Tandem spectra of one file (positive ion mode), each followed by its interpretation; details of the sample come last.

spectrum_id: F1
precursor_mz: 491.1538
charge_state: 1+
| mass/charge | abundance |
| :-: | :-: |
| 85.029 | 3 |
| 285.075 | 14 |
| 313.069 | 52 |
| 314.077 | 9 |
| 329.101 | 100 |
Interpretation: C24H27O11+; most likely C24H26O11 as [M+H]+. No structure assigned. Collision energy 27.5.
Peak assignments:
285.075 C16H13O5+
313.069 C17H13O6+ (C7H14O5 lost)
329.101 C18H17O6+ (C6H10O5 lost)
Possible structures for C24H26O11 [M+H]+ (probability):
COc1ccccc1-c1cc(=O)c2c(OC3OC(CO)C(O)C(O)C3O)cc(OC)c(OC)c2o1, p=0.16
none of these, p=0.84

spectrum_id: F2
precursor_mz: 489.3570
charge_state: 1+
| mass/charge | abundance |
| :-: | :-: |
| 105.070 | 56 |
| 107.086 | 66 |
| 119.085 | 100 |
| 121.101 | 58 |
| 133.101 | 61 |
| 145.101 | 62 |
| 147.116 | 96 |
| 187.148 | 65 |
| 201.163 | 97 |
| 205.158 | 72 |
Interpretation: [M+H]+ of C30H48O5: euscaphic acid, CC1CCC2(C(=O)O)CCC3(C)C(=CCC4C5(C)CC(O)C(O)C(C)(C)C5CCC43C)C2C1(C)O, or an isomer much like it. Class: Prenol lipids. Collision energy 27.5.
Peak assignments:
105.070 C8H9+
107.086 C8H11+
119.085 C9H11+
121.101 C9H13+
133.101 C10H13+
145.101 C11H13+
147.116 C11H15+
187.148 C14H19+
201.163 C15H21+
205.158 C14H21O+
Possible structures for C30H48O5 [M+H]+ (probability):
euscaphic acid, CC1CCC2(C(=O)O)CCC3(C)C(=CCC4C5(C)CC(O)C(O)C(C)(C)C5CCC43C)C2C1(C)O, p=0.48
arjunic acid, CC1(C)CCC2(C(=O)O)CCC3(C)C(=CCC4C5(C)CC(O)C(O)C(C)(C)C5CCC43C)C2C1O, p=0.07
CC(C(=O)O)C1(O)CCC2C3=CCC4C5(C)CC(O)C(O)C(C)(C)C5CCC4(C)C3(C)CCC21C, p=0.04
CC1(C)CCC2(C(=O)O)CCC3(C)C(=CCC4C5(C)CC(O)C(O)C(C)(C)C5CCC43C)C2(O)C1, p=0.04
none of these, p=0.37

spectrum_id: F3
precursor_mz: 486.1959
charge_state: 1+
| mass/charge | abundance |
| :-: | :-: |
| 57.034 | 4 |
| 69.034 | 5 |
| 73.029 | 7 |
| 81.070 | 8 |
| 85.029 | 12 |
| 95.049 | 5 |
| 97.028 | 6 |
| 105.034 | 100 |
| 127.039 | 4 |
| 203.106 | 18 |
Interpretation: C22H32NO11+; most likely C22H28O11 as [M+NH4]+. No structure assigned. Collision energy 27.5.
Peak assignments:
69.034 C4H5O+
73.029 C3H5O2+
81.070 C6H9+
85.029 C4H5O2+
95.049 C6H7O+
97.028 C5H5O2+
105.034 C7H5O+
203.106 C13H15O2+

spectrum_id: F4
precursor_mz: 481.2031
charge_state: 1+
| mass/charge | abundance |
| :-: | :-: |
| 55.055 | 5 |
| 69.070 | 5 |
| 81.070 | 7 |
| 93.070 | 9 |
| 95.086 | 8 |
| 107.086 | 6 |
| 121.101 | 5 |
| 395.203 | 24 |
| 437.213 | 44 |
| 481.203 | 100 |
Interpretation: C22H34NaO10+; most likely C22H34O10 as [M+Na]+. No structure assigned. Collision energy 27.5.
Peak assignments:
55.055 C4H7+
69.070 C5H9+
81.070 C6H9+
93.070 C7H9+
95.086 C7H11+
107.086 C8H11+
121.101 C9H13+
395.203 C19H32NaO7+ (C3H2O3 lost)
437.213 C21H34NaO8+ (CO2 lost)
481.203 C22H34NaO10+ precursor

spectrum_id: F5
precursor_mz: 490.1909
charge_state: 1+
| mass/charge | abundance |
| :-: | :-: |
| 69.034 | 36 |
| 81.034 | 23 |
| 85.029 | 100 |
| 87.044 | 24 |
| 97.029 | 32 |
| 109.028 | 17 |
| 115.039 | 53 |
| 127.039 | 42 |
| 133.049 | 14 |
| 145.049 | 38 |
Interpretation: C21H32NO12+; most likely C21H28O12 as [M+NH4]+. No structure assigned. Collision energy 27.5.
Peak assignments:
69.034 C4H5O+
81.034 C5H5O+
85.029 C4H5O2+
87.044 C4H7O2+
97.029 C5H5O2+
109.028 C6H5O2+
115.039 C5H7O3+
127.039 C6H7O3+
133.049 C5H9O4+
145.049 C6H9O4+

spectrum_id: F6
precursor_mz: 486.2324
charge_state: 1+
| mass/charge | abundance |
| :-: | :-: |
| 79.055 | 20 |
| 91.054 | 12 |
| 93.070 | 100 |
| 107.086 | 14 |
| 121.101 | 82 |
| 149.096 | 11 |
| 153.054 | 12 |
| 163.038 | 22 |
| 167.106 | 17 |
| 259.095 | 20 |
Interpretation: C23H36NO10+; most likely C23H32O10 as [M+NH4]+. No structure assigned. Class: Saccharolipids. Collision energy 27.5.
Peak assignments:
79.055 C6H7+
91.054 C7H7+
93.070 C7H9+
107.086 C8H11+
121.101 C9H13+
149.096 C10H13O+
153.054 C8H9O3+
163.038 C9H7O3+
167.106 C10H15O2+
259.095 C15H15O4+

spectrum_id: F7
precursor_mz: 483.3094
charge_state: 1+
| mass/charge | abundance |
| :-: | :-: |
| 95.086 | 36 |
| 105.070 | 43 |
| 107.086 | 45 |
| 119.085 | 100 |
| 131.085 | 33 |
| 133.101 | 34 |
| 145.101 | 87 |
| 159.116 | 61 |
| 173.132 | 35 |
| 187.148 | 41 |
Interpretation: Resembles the [M+H-H2O]+ spectrum of Alisol F 24-acetate (CC(=O)OC(C1CC(C)C2=C3CC(O)C4C5(C)CCC(=O)C(C)(C)C5CCC4(C)C3(C)CC2O1)C(C)(C)O, m/z 513.3575); the precursor differs by -C2H6. That gives C30H43O5+. The formula is firmer than the structure. Collision energy 27.5.
Peak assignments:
95.086 C7H11+
105.070 C8H9+
107.086 C8H11+
119.085 C9H11+
131.085 C10H11+
133.101 C10H13+
145.101 C11H13+
159.116 C12H15+
173.132 C13H17+
187.148 C14H19+

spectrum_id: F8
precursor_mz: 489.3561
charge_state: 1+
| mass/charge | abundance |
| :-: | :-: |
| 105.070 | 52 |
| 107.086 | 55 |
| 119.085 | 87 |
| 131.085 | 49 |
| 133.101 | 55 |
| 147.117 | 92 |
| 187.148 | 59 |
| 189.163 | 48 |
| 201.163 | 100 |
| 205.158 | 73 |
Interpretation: [M+H]+ of C30H48O5: euscaphic acid, CC1CCC2(C(=O)O)CCC3(C)C(=CCC4C5(C)CC(O)C(O)C(C)(C)C5CCC43C)C2C1(C)O, or an isomer much like it. Class: Prenol lipids. Collision energy 27.5.
Peak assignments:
105.070 C8H9+
107.086 C8H11+
119.085 C9H11+
131.085 C10H11+
133.101 C10H13+
147.117 C11H15+
187.148 C14H19+
189.163 C14H21+
201.163 C15H21+
205.158 C14H21O+
Possible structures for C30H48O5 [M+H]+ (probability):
euscaphic acid, CC1CCC2(C(=O)O)CCC3(C)C(=CCC4C5(C)CC(O)C(O)C(C)(C)C5CCC43C)C2C1(C)O, p=0.48
arjunic acid, CC1(C)CCC2(C(=O)O)CCC3(C)C(=CCC4C5(C)CC(O)C(O)C(C)(C)C5CCC43C)C2C1O, p=0.07
CC(C(=O)O)C1(O)CCC2C3=CCC4C5(C)CC(O)C(O)C(C)(C)C5CCC4(C)C3(C)CCC21C, p=0.04
CC1(C)CCC2(C(=O)O)CCC3(C)C(=CCC4C5(C)CC(O)C(O)C(C)(C)C5CCC43C)C2(O)C1, p=0.04
none of these, p=0.37

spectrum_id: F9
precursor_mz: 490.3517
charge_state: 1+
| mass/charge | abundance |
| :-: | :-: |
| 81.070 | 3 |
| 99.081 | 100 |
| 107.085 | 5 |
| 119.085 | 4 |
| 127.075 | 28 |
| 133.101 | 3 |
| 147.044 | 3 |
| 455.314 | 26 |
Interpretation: The ion is C29H48NO5+. Collision energy 27.5.
Peak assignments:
99.081 C6H11O+
107.085 C8H11+
119.085 C9H11+
127.075 C7H11O2+
455.314 C29H43O4+ (H2O + NH3 lost)

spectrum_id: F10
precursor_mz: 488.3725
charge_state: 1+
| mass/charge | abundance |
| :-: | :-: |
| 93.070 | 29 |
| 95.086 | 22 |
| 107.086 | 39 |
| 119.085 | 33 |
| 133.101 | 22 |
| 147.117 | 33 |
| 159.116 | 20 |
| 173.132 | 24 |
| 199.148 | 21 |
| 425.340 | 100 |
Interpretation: The ion is C30H50NO4+. Collision energy 27.5.
Peak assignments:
93.070 C7H9+
95.086 C7H11+
107.086 C8H11+
119.085 C9H11+
133.101 C10H13+
147.117 C11H15+
159.116 C12H15+
173.132 C13H17+
199.148 C15H19+
425.340 C29H45O2+ (CH5NO2 lost)

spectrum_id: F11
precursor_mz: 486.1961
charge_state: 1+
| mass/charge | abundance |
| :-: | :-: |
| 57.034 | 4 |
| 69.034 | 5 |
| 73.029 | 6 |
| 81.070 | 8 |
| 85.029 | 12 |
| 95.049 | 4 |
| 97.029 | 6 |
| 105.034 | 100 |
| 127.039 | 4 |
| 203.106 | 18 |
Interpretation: C22H32NO11+; most likely C22H28O11 as [M+NH4]+. No structure assigned. Collision energy 27.5.
Peak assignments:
69.034 C4H5O+
73.029 C3H5O2+
81.070 C6H9+
85.029 C4H5O2+
95.049 C6H7O+
97.029 C5H5O2+
105.034 C7H5O+
203.106 C13H15O2+

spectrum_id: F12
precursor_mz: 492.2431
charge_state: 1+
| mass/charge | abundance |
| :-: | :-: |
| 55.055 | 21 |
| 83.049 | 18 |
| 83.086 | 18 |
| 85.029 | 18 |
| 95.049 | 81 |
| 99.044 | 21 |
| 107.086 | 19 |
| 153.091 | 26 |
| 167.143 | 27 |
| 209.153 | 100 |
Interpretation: C22H38NO11+; most likely C22H34O11 as [M+NH4]+. No structure assigned. Collision energy 27.5.
Peak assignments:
55.055 C4H7+
83.049 C5H7O+
83.086 C6H11+
85.029 C4H5O2+
95.049 C6H7O+
99.044 C5H7O2+
107.086 C8H11+
153.091 C9H13O2+
167.143 C11H19O+
209.153 C13H21O2+

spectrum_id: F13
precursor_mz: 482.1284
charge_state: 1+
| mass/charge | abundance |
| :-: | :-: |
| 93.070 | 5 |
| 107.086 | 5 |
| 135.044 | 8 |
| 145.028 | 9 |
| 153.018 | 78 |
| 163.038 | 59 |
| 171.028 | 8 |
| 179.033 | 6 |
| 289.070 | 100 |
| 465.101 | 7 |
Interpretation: Level 2: eriodictoyl-7-O-beta-D-glucopyranosiduronic acid | C21H20O12 | [M+NH4]+ | O=C1CC(c2ccc(O)c(O)c2)Oc2cc(OC3OC(C(=O)O)C(O)C(O)C3O)cc(O)c21 A positional isomer or stereoisomer could give the same spectrum. (Phenylpropanoids and polyketides / Flavonoids). Collision energy 27.5.
Peak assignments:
135.044 C8H7O2+
145.028 C9H5O2+
153.018 C7H5O4+
163.038 C9H7O3+
171.028 C7H7O5+
179.033 C9H7O4+
289.070 C15H13O6+ (C6H11NO6 lost)
465.101 C21H21O12+ (NH3 lost)

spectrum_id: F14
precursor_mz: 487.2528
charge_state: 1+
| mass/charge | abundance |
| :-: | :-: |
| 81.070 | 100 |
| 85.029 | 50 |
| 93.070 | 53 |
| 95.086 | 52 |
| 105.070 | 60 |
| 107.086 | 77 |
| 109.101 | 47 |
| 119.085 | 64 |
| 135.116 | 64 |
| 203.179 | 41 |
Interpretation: The ion is C24H39O10+. Collision energy 27.5.
Peak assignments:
81.070 C6H9+
85.029 C4H5O2+
93.070 C7H9+
95.086 C7H11+
105.070 C8H9+
107.086 C8H11+
109.101 C8H13+
119.085 C9H11+
135.116 C10H15+
203.179 C15H23+

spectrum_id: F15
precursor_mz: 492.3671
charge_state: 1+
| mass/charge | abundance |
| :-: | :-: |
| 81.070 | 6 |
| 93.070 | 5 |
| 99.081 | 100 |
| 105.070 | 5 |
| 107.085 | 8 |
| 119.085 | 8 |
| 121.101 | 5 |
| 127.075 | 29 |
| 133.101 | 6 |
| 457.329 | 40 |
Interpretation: The ion is C29H50NO5+. Collision energy 27.5.
Peak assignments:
81.070 C6H9+
93.070 C7H9+
99.081 C6H11O+
105.070 C8H9+
107.085 C8H11+
119.085 C9H11+
121.101 C9H13+
127.075 C7H11O2+
133.101 C10H13+
457.329 C29H45O4+ (H2O + NH3 lost)

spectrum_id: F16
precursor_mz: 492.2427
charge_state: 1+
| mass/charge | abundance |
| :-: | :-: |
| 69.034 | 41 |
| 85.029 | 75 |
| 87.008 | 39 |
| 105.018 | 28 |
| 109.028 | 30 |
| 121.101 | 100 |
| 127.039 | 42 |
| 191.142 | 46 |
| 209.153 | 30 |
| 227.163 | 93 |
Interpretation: C22H38NO11+; most likely C22H34O11 as [M+NH4]+. No structure assigned. Collision energy 27.5.
Peak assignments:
69.034 C4H5O+
85.029 C4H5O2+
87.008 C3H3O3+
105.018 C3H5O4+
109.028 C6H5O2+
121.101 C9H13+
127.039 C6H7O3+
191.142 C13H19O+
209.153 C13H21O2+
227.163 C13H23O3+

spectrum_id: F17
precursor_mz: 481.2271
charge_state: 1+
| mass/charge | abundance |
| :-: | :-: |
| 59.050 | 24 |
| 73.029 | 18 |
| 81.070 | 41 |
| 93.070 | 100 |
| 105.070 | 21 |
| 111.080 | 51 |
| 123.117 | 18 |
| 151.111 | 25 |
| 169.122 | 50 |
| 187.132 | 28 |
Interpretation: The ion is C21H37O12+. Collision energy 27.5.
Peak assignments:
59.050 C3H7O+
73.029 C3H5O2+
81.070 C6H9+
93.070 C7H9+
105.070 C8H9+
111.080 C7H11O+
123.117 C9H15+
151.111 C10H15O+
169.122 C10H17O2+
187.132 C10H19O3+

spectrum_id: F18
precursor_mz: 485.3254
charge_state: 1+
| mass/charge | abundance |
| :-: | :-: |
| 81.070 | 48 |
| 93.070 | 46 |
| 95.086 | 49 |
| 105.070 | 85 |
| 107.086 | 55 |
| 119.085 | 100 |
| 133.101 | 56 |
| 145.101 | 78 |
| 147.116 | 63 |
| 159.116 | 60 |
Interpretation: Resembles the [M+H-H2O]+ spectrum of Asiatic Acid (CC1CCC2(C(=O)O)CCC3(C)C(=CCC4C5(C)CC(O)C(O)C(C)(CO)C5CCC43C)C2C1C, m/z 471.3469); the precursor differs by +O -H2. Ion formula C30H45O5+. Suggests CH2 oxidized to a carbonyl. The scaffold is a hypothesis. Collision energy 27.5.
Peak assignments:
81.070 C6H9+
93.070 C7H9+
95.086 C7H11+
105.070 C8H9+
107.086 C8H11+
119.085 C9H11+
133.101 C10H13+
145.101 C11H13+
147.116 C11H15+
159.116 C12H15+

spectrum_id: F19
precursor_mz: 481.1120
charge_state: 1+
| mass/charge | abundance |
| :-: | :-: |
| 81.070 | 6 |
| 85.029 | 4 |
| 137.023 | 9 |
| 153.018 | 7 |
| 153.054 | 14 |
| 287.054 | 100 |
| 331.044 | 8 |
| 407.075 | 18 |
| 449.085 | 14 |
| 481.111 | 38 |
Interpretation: C25H21O10+; most likely C25H20O10 as [M+H]+. No structure assigned. Collision energy 27.5.
Peak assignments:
81.070 C6H9+
85.029 C4H5O2+
137.023 C7H5O3+
153.018 C7H5O4+
153.054 C8H9O3+
287.054 C15H11O6+ (C10H10O4 lost)
331.044 C16H11O8+ (C9H10O2 lost)
407.075 C22H15O8+ (C3H6O2 lost)
449.085 C24H17O9+ (CH4O lost)
481.111 C25H21O10+ precursor

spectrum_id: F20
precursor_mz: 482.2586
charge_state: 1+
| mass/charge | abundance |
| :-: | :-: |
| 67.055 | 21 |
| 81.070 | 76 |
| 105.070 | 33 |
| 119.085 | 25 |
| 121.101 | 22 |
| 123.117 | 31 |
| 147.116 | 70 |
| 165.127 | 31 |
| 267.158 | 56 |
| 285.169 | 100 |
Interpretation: C21H40NO11+; most likely C21H36O11 as [M+NH4]+. No structure assigned. Collision energy 27.5.
Peak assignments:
67.055 C5H7+
81.070 C6H9+
105.070 C8H9+
119.085 C9H11+
121.101 C9H13+
123.117 C9H15+
147.116 C11H15+
165.127 C11H17O+
285.169 C15H25O5+ (C6H15NO6 lost)

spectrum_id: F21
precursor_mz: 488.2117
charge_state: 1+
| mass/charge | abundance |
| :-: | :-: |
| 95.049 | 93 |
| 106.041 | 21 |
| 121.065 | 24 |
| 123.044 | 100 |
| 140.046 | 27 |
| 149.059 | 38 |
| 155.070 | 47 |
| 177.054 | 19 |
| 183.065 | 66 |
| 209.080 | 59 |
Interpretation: C22H34NO11+; most likely C22H30O11 as [M+NH4]+. No structure assigned. Collision energy 27.5.
Peak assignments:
95.049 C6H7O+
106.041 C7H6O+•
121.065 C8H9O+
123.044 C7H7O2+
140.046 C7H8O3+•
149.059 C9H9O2+
155.070 C8H11O3+
177.054 C10H9O3+
183.065 C9H11O4+
209.080 C11H13O4+

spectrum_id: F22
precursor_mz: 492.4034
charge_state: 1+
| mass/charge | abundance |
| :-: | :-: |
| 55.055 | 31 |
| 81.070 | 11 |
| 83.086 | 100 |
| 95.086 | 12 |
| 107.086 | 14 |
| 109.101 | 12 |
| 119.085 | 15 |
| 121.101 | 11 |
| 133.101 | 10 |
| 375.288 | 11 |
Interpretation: C30H54NO4+; most likely C30H50O4 as [M+NH4]+. No structure assigned. Collision energy 27.5.
Peak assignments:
55.055 C4H7+
81.070 C6H9+
83.086 C6H11+
95.086 C7H11+
107.086 C8H11+
109.101 C8H13+
119.085 C9H11+
121.101 C9H13+
133.101 C10H13+
375.288 C24H39O3+ (C6H15NO lost)

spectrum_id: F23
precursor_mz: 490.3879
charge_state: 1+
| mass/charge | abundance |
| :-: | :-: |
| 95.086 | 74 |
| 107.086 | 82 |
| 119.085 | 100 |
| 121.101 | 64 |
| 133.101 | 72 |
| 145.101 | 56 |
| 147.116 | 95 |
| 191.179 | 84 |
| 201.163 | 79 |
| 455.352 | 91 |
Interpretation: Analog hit: Alisol B 23-acetate | CC(=O)OC(CC(C)C1=C2CC(O)C3C4(C)CCC(=O)C(C)(C)C4CCC3(C)C2(C)CC1)C1OC1(C)C | [M+NH4]+ | delta -42.0106 | -C2H2O. Ion C30H52NO4+, neutral C30H48O4. Most simply an acetyl group removed, position undetermined. The scaffold is a hypothesis. Collision energy 27.5.
Peak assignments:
95.086 C7H11+
107.086 C8H11+
119.085 C9H11+
121.101 C9H13+
133.101 C10H13+
145.101 C11H13+
147.116 C11H15+
201.163 C15H21+
455.352 C30H47O3+ (H2O + NH3 lost)

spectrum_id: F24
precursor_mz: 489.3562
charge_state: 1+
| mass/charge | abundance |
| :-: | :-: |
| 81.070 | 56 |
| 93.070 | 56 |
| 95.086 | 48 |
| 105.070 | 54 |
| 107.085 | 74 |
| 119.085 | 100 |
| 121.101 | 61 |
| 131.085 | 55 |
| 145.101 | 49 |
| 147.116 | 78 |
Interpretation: The ion is C30H49O5+. Collision energy 27.5.
Peak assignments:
81.070 C6H9+
93.070 C7H9+
95.086 C7H11+
105.070 C8H9+
107.085 C8H11+
119.085 C9H11+
121.101 C9H13+
131.085 C10H11+
145.101 C11H13+
147.116 C11H15+

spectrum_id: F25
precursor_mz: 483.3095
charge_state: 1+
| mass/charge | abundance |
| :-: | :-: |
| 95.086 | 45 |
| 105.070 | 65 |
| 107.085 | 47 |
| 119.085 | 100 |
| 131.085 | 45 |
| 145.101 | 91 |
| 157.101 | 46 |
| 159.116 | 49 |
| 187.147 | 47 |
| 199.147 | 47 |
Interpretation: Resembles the [M+H-H2O]+ spectrum of Alisol F 24-acetate (CC(=O)OC(C1CC(C)C2=C3CC(O)C4C5(C)CCC(=O)C(C)(C)C5CCC4(C)C3(C)CC2O1)C(C)(C)O, m/z 513.3575); the precursor differs by -C2H6. Ion formula C30H43O5+. The scaffold is a hypothesis. Collision energy 27.5.
Peak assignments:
95.086 C7H11+
105.070 C8H9+
107.085 C8H11+
119.085 C9H11+
131.085 C10H11+
145.101 C11H13+
157.101 C12H13+
159.116 C12H15+
187.147 C14H19+
199.147 C15H19+

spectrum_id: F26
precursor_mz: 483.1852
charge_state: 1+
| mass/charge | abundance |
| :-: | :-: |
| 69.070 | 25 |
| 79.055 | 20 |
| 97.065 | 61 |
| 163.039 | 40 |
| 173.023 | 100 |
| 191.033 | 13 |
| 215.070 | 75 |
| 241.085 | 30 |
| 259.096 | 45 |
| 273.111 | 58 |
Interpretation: C23H31O11+; most likely C23H30O11 as [M+H]+. No structure assigned. Collision energy 27.5.
Peak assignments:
69.070 C5H9+
79.055 C6H7+
97.065 C6H9O+
163.039 C9H7O3+
191.033 C10H7O4+
215.070 C13H11O3+
241.085 C15H13O3+
259.096 C15H15O4+
273.111 C16H17O4+

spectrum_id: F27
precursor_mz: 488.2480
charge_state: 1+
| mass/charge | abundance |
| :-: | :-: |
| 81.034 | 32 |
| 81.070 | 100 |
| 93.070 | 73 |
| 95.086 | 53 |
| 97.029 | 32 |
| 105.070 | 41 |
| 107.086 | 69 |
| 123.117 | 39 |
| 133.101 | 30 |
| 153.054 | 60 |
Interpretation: The ion is C23H38NO10+. Collision energy 27.5.
Peak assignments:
81.034 C5H5O+
81.070 C6H9+
93.070 C7H9+
95.086 C7H11+
97.029 C5H5O2+
105.070 C8H9+
107.086 C8H11+
123.117 C9H15+
133.101 C10H13+
153.054 C8H9O3+

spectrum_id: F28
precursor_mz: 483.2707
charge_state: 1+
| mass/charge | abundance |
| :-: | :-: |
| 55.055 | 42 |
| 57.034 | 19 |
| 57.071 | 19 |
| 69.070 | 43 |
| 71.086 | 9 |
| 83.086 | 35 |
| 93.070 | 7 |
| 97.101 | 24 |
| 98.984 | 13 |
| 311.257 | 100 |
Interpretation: C22H44O9P+; most likely C22H43O9P as [M+H]+. No structure assigned. Class: Glycerophospholipids. Collision energy 27.5.
Peak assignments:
55.055 C4H7+
57.034 C3H5O+
57.071 C4H9+
69.070 C5H9+
71.086 C5H11+
83.086 C6H11+
93.070 C7H9+
97.101 C7H13+
98.984 H4O4P+
311.257 C19H35O3+ (C3H9O6P lost)

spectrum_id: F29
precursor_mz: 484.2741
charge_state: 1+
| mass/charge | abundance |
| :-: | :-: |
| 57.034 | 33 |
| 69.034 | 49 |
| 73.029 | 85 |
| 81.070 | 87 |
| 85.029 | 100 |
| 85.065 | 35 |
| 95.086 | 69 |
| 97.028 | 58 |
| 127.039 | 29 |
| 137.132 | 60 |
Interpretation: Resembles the [M+NH4]+ spectrum of Linalyl beta-vicianoside (C=CC(C)(CCC=C(C)C)OC1OC(COC2OCC(O)C(O)C2O)C(O)C(O)C1O, m/z 466.2647); the precursor differs by +H2O. That gives C21H42NO11+. The formula is firmer than the structure. Collision energy 27.5.
Peak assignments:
57.034 C3H5O+
69.034 C4H5O+
73.029 C3H5O2+
81.070 C6H9+
85.029 C4H5O2+
85.065 C5H9O+
95.086 C7H11+
97.028 C5H5O2+
127.039 C6H7O3+
137.132 C10H17+

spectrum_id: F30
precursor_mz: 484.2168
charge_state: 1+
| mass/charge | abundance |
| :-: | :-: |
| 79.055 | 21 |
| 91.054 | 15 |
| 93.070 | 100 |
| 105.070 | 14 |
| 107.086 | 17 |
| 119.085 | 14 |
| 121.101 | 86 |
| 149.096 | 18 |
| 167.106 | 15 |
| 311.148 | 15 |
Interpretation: C23H34NO10+; most likely C23H30O10 as [M+NH4]+. No structure assigned. Collision energy 27.5.
Peak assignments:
79.055 C6H7+
91.054 C7H7+
93.070 C7H9+
105.070 C8H9+
107.086 C8H11+
119.085 C9H11+
121.101 C9H13+
149.096 C10H13O+
167.106 C10H15O2+
311.148 C16H23O6+ (C7H11NO4 lost)

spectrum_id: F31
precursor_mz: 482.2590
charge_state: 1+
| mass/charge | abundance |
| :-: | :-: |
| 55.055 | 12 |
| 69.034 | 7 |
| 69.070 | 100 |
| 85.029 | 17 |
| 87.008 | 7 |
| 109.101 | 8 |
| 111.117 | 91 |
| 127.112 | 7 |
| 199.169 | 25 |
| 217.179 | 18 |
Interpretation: C21H40NO11+; most likely C21H36O11 as [M+NH4]+. No structure assigned. Class: Fatty Acyls. Collision energy 27.5.
Peak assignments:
55.055 C4H7+
69.034 C4H5O+
69.070 C5H9+
85.029 C4H5O2+
87.008 C3H3O3+
109.101 C8H13+
111.117 C8H15+
127.112 C8H15O+
199.169 C12H23O2+
217.179 C12H25O3+

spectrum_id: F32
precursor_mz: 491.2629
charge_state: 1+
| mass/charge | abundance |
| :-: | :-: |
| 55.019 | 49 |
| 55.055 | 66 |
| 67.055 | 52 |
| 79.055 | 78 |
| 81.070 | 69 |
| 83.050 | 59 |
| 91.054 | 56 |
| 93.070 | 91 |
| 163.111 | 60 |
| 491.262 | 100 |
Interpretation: C27H39O8+ fits the precursor and fragments; [M+H]+ of C27H38O8. Structure not assigned. Collision energy 27.5.
Peak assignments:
55.019 C3H3O+
55.055 C4H7+
67.055 C5H7+
79.055 C6H7+
81.070 C6H9+
83.050 C5H7O+
91.054 C7H7+
93.070 C7H9+
163.111 C11H15O+
491.262 C27H39O8+ precursor

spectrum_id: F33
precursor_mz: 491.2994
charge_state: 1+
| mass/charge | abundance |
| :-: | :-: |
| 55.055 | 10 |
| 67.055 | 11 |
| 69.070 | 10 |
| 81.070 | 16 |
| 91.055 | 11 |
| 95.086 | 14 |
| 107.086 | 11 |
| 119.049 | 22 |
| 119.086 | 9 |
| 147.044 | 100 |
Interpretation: The ion is C28H43O7+. Collision energy 27.5.
Peak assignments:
55.055 C4H7+
67.055 C5H7+
69.070 C5H9+
81.070 C6H9+
91.055 C7H7+
95.086 C7H11+
107.086 C8H11+
119.049 C8H7O+
119.086 C9H11+
147.044 C9H7O2+

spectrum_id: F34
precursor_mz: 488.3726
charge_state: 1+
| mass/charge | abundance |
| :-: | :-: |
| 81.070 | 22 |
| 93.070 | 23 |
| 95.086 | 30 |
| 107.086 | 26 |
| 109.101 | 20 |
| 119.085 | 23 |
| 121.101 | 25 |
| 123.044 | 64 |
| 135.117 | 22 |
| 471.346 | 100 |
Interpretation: C30H50NO4+; most likely C30H46O4 as [M+NH4]+. No structure assigned. Class: Prenol lipids. Collision energy 27.5.
Peak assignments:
81.070 C6H9+
93.070 C7H9+
95.086 C7H11+
107.086 C8H11+
109.101 C8H13+
119.085 C9H11+
121.101 C9H13+
123.044 C7H7O2+
135.117 C10H15+
471.346 C30H47O4+ (NH3 lost)

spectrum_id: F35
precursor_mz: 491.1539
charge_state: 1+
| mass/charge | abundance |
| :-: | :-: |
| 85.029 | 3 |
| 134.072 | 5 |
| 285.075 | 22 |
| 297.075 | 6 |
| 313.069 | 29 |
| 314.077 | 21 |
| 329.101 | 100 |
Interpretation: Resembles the [M+H]+ spectrum of 5-Methoxy-4'-(beta-D-glucopyranosyloxy)-6,7-(methylenedioxy)isoflavone (COc1c2c(cc3occ(-c4ccc(OC5OC(CO)C(O)C(O)C5O)cc4)c(=O)c13)OCO2, m/z 475.1235); the precursor differs by +CH4. That gives C24H26O11 ([M+H]+). Treat the relationship as a lead only. Collision energy 27.5.
Peak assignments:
85.029 C4H5O2+
285.075 C16H13O5+
313.069 C17H13O6+ (C7H14O5 lost)
314.077 C17H14O6+•
329.101 C18H17O6+ (C6H10O5 lost)

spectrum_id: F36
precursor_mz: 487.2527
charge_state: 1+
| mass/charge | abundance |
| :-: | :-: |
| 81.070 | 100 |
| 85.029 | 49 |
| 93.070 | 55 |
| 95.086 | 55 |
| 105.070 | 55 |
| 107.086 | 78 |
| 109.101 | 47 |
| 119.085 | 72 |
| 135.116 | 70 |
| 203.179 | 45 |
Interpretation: The ion is C24H39O10+. Collision energy 27.5.
Peak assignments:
81.070 C6H9+
85.029 C4H5O2+
93.070 C7H9+
95.086 C7H11+
105.070 C8H9+
107.086 C8H11+
109.101 C8H13+
119.085 C9H11+
135.116 C10H15+
203.179 C15H23+

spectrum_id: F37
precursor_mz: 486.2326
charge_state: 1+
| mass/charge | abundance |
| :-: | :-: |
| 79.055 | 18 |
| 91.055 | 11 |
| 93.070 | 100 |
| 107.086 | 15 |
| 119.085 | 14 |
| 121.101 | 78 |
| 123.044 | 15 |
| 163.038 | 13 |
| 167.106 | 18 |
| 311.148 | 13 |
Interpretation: C23H36NO10+; most likely C23H32O10 as [M+NH4]+. No structure assigned. Class: Saccharolipids. Collision energy 27.5.
Peak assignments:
79.055 C6H7+
91.055 C7H7+
93.070 C7H9+
107.086 C8H11+
119.085 C9H11+
121.101 C9H13+
123.044 C7H7O2+
163.038 C9H7O3+
167.106 C10H15O2+
311.148 C16H23O6+ (C7H13NO4 lost)

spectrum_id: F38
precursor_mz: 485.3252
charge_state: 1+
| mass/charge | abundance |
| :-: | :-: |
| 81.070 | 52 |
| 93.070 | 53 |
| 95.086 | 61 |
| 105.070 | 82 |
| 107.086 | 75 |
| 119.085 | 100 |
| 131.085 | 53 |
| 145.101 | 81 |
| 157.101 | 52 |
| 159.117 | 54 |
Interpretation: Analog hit: Asiatic Acid | CC1CCC2(C(=O)O)CCC3(C)C(=CCC4C5(C)CC(O)C(O)C(C)(CO)C5CCC43C)C2C1C | [M+H-H2O]+ | delta +13.9793 | +O -H2. That gives C30H45O5+. Likely change: CH2 oxidized to a carbonyl. Treat the relationship as a lead only. Collision energy 27.5.
Peak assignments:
81.070 C6H9+
93.070 C7H9+
95.086 C7H11+
105.070 C8H9+
107.086 C8H11+
119.085 C9H11+
131.085 C10H11+
145.101 C11H13+
157.101 C12H13+
159.117 C12H15+

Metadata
Organism listed for the study: Nerium oleander
MS platform: Q Exactive
Study: Reference metabolome of Nerium oleander, several tissues, redundant spectra removed
